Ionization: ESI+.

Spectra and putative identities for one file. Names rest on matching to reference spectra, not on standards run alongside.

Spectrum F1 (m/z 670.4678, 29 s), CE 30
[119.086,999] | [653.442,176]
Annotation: Best ion formula, uncertain: C40H64NO7+.
Fragment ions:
- 119.086 = C9H11+
- 653.442 = C40H61O7+ (loss of NH3)

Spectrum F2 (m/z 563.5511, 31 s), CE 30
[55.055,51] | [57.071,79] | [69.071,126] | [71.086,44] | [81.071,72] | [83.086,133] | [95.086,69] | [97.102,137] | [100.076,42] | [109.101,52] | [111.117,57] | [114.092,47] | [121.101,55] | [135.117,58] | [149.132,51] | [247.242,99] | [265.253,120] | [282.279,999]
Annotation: Ion formula C36H71N2O2+; adduct and structure open.
Fragment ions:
- 55.055 = C4H7+
- 57.071 = C4H9+
- 69.071 = C5H9+
- 71.086 = C5H11+
- 81.071 = C6H9+
- 83.086 = C6H11+
- 95.086 = C7H11+
- 97.102 = C7H13+
- 100.076 = C5H10NO+
- 109.101 = C8H13+
- 111.117 = C8H15+
- 114.092 = C6H12NO+
- 121.101 = C9H13+
- 135.117 = C10H15+
- 149.132 = C11H17+
- 247.242 = C18H31+
- 265.253 = C18H33O+
- 282.279 = C18H36NO+

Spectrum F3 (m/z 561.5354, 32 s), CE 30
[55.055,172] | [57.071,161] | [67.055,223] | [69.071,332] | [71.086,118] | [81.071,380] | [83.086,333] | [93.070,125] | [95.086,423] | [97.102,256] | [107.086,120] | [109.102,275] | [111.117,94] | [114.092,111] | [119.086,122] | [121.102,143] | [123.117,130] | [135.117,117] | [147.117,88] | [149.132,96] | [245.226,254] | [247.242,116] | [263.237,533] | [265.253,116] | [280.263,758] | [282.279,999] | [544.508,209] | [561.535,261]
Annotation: Precursor ion composition C36H69N2O2+; no structure assigned.
Fragment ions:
- 55.055 = C4H7+
- 57.071 = C4H9+
- 67.055 = C5H7+
- 69.071 = C5H9+
- 71.086 = C5H11+
- 81.071 = C6H9+
- 83.086 = C6H11+
- 93.070 = C7H9+
- 95.086 = C7H11+
- 97.102 = C7H13+
- 107.086 = C8H11+
- 109.102 = C8H13+
- 111.117 = C8H15+
- 114.092 = C6H12NO+
- 119.086 = C9H11+
- 121.102 = C9H13+
- 123.117 = C9H15+
- 135.117 = C10H15+
- 147.117 = C11H15+
- 149.132 = C11H17+
- 245.226 = C18H29+
- 247.242 = C18H31+
- 263.237 = C18H31O+
- 265.253 = C18H33O+
- 280.263 = C18H34NO+
- 282.279 = C18H36NO+
- 561.535 = precursor

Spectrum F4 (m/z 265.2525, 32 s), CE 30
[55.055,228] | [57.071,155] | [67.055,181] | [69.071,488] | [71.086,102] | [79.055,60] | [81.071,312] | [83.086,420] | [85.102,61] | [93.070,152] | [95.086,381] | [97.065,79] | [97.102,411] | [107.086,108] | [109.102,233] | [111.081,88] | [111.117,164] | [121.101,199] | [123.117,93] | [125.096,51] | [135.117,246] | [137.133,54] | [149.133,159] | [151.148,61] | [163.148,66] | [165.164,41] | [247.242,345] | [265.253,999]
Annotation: C18H33O+; most likely C18H34O2 as [M+H-H2O]+. No structure assigned.
Fragment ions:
- 55.055 = C4H7+
- 57.071 = C4H9+
- 67.055 = C5H7+
- 69.071 = C5H9+
- 71.086 = C5H11+
- 79.055 = C6H7+
- 81.071 = C6H9+
- 83.086 = C6H11+
- 85.102 = C6H13+
- 93.070 = C7H9+
- 95.086 = C7H11+
- 97.065 = C6H9O+
- 97.102 = C7H13+
- 107.086 = C8H11+
- 109.102 = C8H13+
- 111.081 = C7H11O+
- 111.117 = C8H15+
- 121.101 = C9H13+
- 123.117 = C9H15+
- 125.096 = C8H13O+
- 135.117 = C10H15+
- 137.133 = C10H17+
- 149.133 = C11H17+
- 151.148 = C11H19+
- 163.148 = C12H19+
- 165.164 = C12H21+
- 247.242 = C18H31+ (loss of H2O)
- 265.253 = precursor

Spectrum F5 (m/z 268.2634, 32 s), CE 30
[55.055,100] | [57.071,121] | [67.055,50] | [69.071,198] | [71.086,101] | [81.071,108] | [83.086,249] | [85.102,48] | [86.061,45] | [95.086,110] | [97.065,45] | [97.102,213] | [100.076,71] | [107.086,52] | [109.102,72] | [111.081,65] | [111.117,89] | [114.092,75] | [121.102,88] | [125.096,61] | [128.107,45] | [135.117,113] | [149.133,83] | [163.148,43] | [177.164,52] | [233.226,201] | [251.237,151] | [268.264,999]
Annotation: Ion formula C17H34NO+; adduct and structure open.
Fragment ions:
- 55.055 = C4H7+
- 57.071 = C4H9+
- 67.055 = C5H7+
- 69.071 = C5H9+
- 71.086 = C5H11+
- 81.071 = C6H9+
- 83.086 = C6H11+
- 85.102 = C6H13+
- 86.061 = C4H8NO+
- 95.086 = C7H11+
- 97.065 = C6H9O+
- 97.102 = C7H13+
- 100.076 = C5H10NO+
- 107.086 = C8H11+
- 109.102 = C8H13+
- 111.081 = C7H11O+
- 111.117 = C8H15+
- 114.092 = C6H12NO+
- 121.102 = C9H13+
- 125.096 = C8H13O+
- 128.107 = C7H14NO+
- 135.117 = C10H15+
- 233.226 = C17H29+ (loss of H2O + NH3)
- 251.237 = C17H31O+ (loss of NH3)
- 268.264 = precursor

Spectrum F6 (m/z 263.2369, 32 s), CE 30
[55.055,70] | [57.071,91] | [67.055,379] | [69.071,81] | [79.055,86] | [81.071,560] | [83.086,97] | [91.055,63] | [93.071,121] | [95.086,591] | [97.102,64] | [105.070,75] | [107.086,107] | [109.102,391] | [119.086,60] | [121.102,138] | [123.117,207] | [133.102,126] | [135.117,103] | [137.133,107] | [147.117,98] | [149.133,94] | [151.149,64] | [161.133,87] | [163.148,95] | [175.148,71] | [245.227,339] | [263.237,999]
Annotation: Ion formula C18H31O+; adduct and structure open. Co-elutes with F3, which gives this ion as a fragment: possibly formed in the source.
Fragment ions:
- 55.055 = C4H7+
- 57.071 = C4H9+
- 67.055 = C5H7+
- 69.071 = C5H9+
- 79.055 = C6H7+
- 81.071 = C6H9+
- 83.086 = C6H11+
- 91.055 = C7H7+
- 93.071 = C7H9+
- 95.086 = C7H11+
- 97.102 = C7H13+
- 105.070 = C8H9+
- 107.086 = C8H11+
- 109.102 = C8H13+
- 119.086 = C9H11+
- 121.102 = C9H13+
- 123.117 = C9H15+
- 133.102 = C10H13+
- 135.117 = C10H15+
- 137.133 = C10H17+
- 147.117 = C11H15+
- 149.133 = C11H17+
- 151.149 = C11H19+
- 161.133 = C12H17+
- 163.148 = C12H19+
- 175.148 = C13H19+ (loss of C5H12O)
- 245.227 = C18H29+ (loss of H2O)
- 263.237 = precursor

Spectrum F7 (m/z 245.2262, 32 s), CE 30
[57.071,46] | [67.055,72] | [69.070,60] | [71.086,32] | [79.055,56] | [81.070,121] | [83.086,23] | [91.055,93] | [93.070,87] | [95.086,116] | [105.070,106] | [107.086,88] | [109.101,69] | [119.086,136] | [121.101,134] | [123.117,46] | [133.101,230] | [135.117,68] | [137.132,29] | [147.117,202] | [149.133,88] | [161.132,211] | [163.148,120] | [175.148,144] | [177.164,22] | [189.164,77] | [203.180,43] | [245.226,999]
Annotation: Ion formula C18H29+; adduct and structure open. Possibly formed in the source. May be an in-source fragment of F3.
Fragment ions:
- 57.071 = C4H9+
- 67.055 = C5H7+
- 69.070 = C5H9+
- 71.086 = C5H11+
- 79.055 = C6H7+
- 81.070 = C6H9+
- 83.086 = C6H11+
- 91.055 = C7H7+
- 93.070 = C7H9+
- 95.086 = C7H11+
- 105.070 = C8H9+
- 107.086 = C8H11+
- 109.101 = C8H13+
- 119.086 = C9H11+
- 121.101 = C9H13+
- 123.117 = C9H15+
- 133.101 = C10H13+
- 135.117 = C10H15+
- 137.132 = C10H17+
- 147.117 = C11H15+ (loss of C7H14)
- 149.133 = C11H17+ (loss of C7H12)
- 161.132 = C12H17+ (loss of C6H12)
- 163.148 = C12H19+ (loss of C6H10)
- 175.148 = C13H19+ (loss of C5H10)
- 177.164 = C13H21+ (loss of C5H8)
- 189.164 = C14H21+ (loss of C4H8)
- 203.180 = C15H23+ (loss of C3H6)
- 245.226 = precursor

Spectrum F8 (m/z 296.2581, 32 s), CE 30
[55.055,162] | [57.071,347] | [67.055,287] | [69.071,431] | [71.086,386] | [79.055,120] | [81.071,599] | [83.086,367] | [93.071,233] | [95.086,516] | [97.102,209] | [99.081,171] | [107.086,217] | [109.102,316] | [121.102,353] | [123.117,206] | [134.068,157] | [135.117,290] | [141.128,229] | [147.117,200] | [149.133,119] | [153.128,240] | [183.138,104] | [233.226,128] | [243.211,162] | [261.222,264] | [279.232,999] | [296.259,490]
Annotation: Ion formula C18H34NO2+; adduct and structure open.
Fragment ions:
- 55.055 = C4H7+
- 57.071 = C4H9+
- 67.055 = C5H7+
- 69.071 = C5H9+
- 71.086 = C5H11+
- 79.055 = C6H7+
- 81.071 = C6H9+
- 83.086 = C6H11+
- 93.071 = C7H9+
- 95.086 = C7H11+
- 97.102 = C7H13+
- 99.081 = C6H11O+
- 107.086 = C8H11+
- 109.102 = C8H13+
- 121.102 = C9H13+
- 123.117 = C9H15+
- 135.117 = C10H15+
- 141.128 = C9H17O+
- 147.117 = C11H15+
- 149.133 = C11H17+
- 153.128 = C10H17O+
- 183.138 = C11H19O2+
- 233.226 = C17H29+ (loss of CH5NO2)
- 243.211 = C18H27+ (loss of 2 H2O + NH3)
- 261.222 = C18H29O+ (loss of H2O + NH3)
- 279.232 = C18H31O2+ (loss of NH3)
- 296.259 = precursor

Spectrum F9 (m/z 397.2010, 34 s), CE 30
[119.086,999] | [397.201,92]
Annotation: Ion formula C24H29O5+; adduct and structure open.
Fragment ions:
- 119.086 = C9H11+
- 397.201 = precursor

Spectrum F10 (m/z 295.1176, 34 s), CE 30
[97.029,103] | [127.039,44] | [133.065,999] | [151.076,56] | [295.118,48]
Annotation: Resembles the [M+H-H2O]+ spectrum of 1-O-trans-cinnamoyl-beta-D-glucopyranose (O=C(C=Cc1ccccc1)OC1OC(CO)C(O)C(O)C1O, m/z 293.1020); the precursor differs by +H2. Ion formula C15H19O6+. Treat the relationship as a lead only.
Fragment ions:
- 97.029 = C5H5O2+
- 127.039 = C6H7O3+
- 133.065 = C9H9O+
- 151.076 = C9H11O2+
- 295.118 = precursor

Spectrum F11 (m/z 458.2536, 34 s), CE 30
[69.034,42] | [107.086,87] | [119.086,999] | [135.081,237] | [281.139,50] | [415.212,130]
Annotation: Level 4: C26H36NO6+.
Fragment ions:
- 69.034 = C4H5O+
- 107.086 = C8H11+
- 119.086 = C9H11+
- 135.081 = C9H11O+
- 281.139 = C15H21O5+
- 415.212 = C24H31O6+ (loss of C2H5N)

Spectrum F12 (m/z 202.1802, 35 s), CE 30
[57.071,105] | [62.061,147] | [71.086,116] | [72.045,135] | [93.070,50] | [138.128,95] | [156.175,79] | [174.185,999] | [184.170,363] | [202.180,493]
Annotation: C11H24NO2+; most likely C11H23NO2 as [M+H]+. No structure assigned.
Fragment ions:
- 57.071 = C4H9+
- 62.061 = C2H8NO+
- 71.086 = C5H11+
- 72.045 = C3H6NO+
- 93.070 = C7H9+
- 138.128 = C9H16N+ (loss of C2H8O2)
- 156.175 = C10H22N+ (loss of CH2O2)
- 174.185 = C10H24NO+ (loss of CO)
- 184.170 = C11H22NO+ (loss of H2O)
- 202.180 = precursor
Candidates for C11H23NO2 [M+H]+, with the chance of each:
- CCCCCCCCN(C=O)CCO (in silico), p=19%
- not listed, p=81%

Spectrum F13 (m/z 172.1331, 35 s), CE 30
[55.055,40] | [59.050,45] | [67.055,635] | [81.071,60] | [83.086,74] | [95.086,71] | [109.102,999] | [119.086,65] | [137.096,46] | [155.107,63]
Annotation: Ion formula C9H18NO2+; adduct and structure open.
Fragment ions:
- 55.055 = C4H7+
- 59.050 = C3H7O+
- 67.055 = C5H7+
- 81.071 = C6H9+ (loss of C3H9NO2)
- 83.086 = C6H11+ (loss of C3H7NO2)
- 95.086 = C7H11+ (loss of C2H7NO2)
- 109.102 = C8H13+ (loss of CH5NO2)
- 119.086 = C9H11+ (loss of 2 H2O + NH3)
- 137.096 = C9H13O+ (loss of H2O + NH3)
- 155.107 = C9H15O2+ (loss of NH3)

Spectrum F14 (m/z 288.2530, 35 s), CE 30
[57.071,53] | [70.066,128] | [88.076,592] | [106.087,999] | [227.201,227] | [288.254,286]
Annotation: C16H33NO3, seen as [M+H]+. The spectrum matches Lauryl diethanolamide, CCCCCCCCCCCC(=O)N(CCO)CCO (MSI level 2). Branching and double-bond position are not determined by this spectrum.
Fragment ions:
- 57.071 = C4H9+
- 70.066 = C4H8N+
- 88.076 = C4H10NO+
- 106.087 = C4H12NO2+
- 227.201 = C14H27O2+ (loss of C2H7NO)
- 288.254 = precursor

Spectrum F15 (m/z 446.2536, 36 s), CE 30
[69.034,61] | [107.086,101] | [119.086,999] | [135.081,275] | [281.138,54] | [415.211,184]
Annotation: Ion formula C25H36NO6+; adduct and structure open.
Fragment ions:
- 69.034 = C4H5O+
- 107.086 = C8H11+
- 119.086 = C9H11+
- 135.081 = C9H11O+
- 281.138 = C15H21O5+
- 415.211 = C24H31O6+ (loss of CH5N)

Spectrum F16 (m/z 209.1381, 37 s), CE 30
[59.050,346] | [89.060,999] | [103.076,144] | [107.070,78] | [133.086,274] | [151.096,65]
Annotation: C9H21O5+; most likely C9H20O5 as [M+H]+. No structure assigned.
Fragment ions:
- 59.050 = C3H7O+
- 89.060 = C4H9O2+
- 103.076 = C5H11O2+
- 107.070 = C4H11O3+
- 133.086 = C6H13O3+ (loss of C3H8O2)
- 151.096 = C6H15O4+ (loss of C3H6O)
Candidates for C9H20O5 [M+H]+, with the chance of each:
- 2-[2-[2-(2-hydroxyethoxy)ethoxy]ethoxy]propan-1-ol, CC(CO)OCCOCCOCCO (in silico), p=16%
- COCCOCCOCCOCCO, p=6%
- not listed, p=78%

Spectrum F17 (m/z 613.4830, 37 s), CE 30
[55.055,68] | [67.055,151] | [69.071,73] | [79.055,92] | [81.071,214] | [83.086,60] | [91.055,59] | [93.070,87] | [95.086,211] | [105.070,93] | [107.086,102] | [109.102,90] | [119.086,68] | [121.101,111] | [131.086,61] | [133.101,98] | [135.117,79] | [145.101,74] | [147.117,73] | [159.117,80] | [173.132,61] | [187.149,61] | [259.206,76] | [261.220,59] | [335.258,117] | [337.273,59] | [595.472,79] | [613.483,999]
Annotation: C39H65O5+; most likely C39H64O5 as [M+H]+. No structure assigned.
Fragment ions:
- 55.055 = C4H7+
- 67.055 = C5H7+
- 69.071 = C5H9+
- 79.055 = C6H7+
- 81.071 = C6H9+
- 83.086 = C6H11+
- 91.055 = C7H7+
- 93.070 = C7H9+
- 95.086 = C7H11+
- 105.070 = C8H9+
- 107.086 = C8H11+
- 109.102 = C8H13+
- 119.086 = C9H11+
- 121.101 = C9H13+
- 131.086 = C10H11+
- 133.101 = C10H13+
- 135.117 = C10H15+
- 145.101 = C11H13+
- 147.117 = C11H15+
- 159.117 = C12H15+
- 173.132 = C13H17+
- 187.149 = C14H19+
- 259.206 = C18H27O+
- 595.472 = C39H63O4+ (loss of H2O)
- 613.483 = precursor

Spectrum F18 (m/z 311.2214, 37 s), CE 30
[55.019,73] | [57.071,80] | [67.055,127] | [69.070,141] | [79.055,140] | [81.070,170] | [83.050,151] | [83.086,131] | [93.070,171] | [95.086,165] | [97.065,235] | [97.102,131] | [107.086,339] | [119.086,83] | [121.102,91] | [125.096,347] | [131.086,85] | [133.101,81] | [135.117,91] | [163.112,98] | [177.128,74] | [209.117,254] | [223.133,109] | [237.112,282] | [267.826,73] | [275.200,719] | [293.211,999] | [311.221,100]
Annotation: Ion formula C18H31O4+; adduct and structure open.
Fragment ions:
- 55.019 = C3H3O+
- 57.071 = C4H9+
- 67.055 = C5H7+
- 69.070 = C5H9+
- 79.055 = C6H7+
- 81.070 = C6H9+
- 83.050 = C5H7O+
- 83.086 = C6H11+
- 93.070 = C7H9+
- 95.086 = C7H11+
- 97.065 = C6H9O+
- 97.102 = C7H13+
- 107.086 = C8H11+
- 119.086 = C9H11+
- 121.102 = C9H13+
- 125.096 = C8H13O+
- 131.086 = C10H11+
- 133.101 = C10H13+
- 135.117 = C10H15+
- 163.112 = C11H15O+
- 177.128 = C12H17O+
- 209.117 = C12H17O3+
- 223.133 = C13H19O3+ (loss of C5H12O)
- 275.200 = C18H27O2+ (loss of 2 H2O)
- 293.211 = C18H29O3+ (loss of H2O)
- 311.221 = precursor

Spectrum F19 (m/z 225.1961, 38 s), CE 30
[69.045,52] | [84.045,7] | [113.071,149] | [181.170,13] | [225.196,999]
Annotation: C13H25N2O+; most likely C13H24N2O as [M+H]+. No structure assigned.
Fragment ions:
- 69.045 = C3H5N2+
- 84.045 = C4H6NO+
- 113.071 = C5H9N2O+
- 181.170 = C11H21N2+ (loss of C2H4O)
- 225.196 = precursor

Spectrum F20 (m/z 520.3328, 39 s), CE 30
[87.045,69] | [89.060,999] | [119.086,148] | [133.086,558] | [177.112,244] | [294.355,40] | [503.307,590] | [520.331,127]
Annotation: undecaethylene glycol, OCCOCCOCCOCCOCCOCCOCCOCCOCCOCCOCCO; C22H46O12, [M+NH4]+. No standard was run.
Fragment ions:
- 87.045 = C4H7O2+
- 89.060 = C4H9O2+ (*CCOCCO)
- 119.086 = C9H11+
- 133.086 = C6H13O3+ (*CCOCCOCCO)
- 177.112 = C8H17O4+ (*CCOCCOCCOCCO)
- 503.307 = C22H47O12+ (loss of NH3)
- 520.331 = precursor
Candidates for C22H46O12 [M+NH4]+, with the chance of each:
- undecaethylene glycol, OCCOCCOCCOCCOCCOCCOCCOCCOCCOCCOCCO, p=92%
- not listed, p=8%
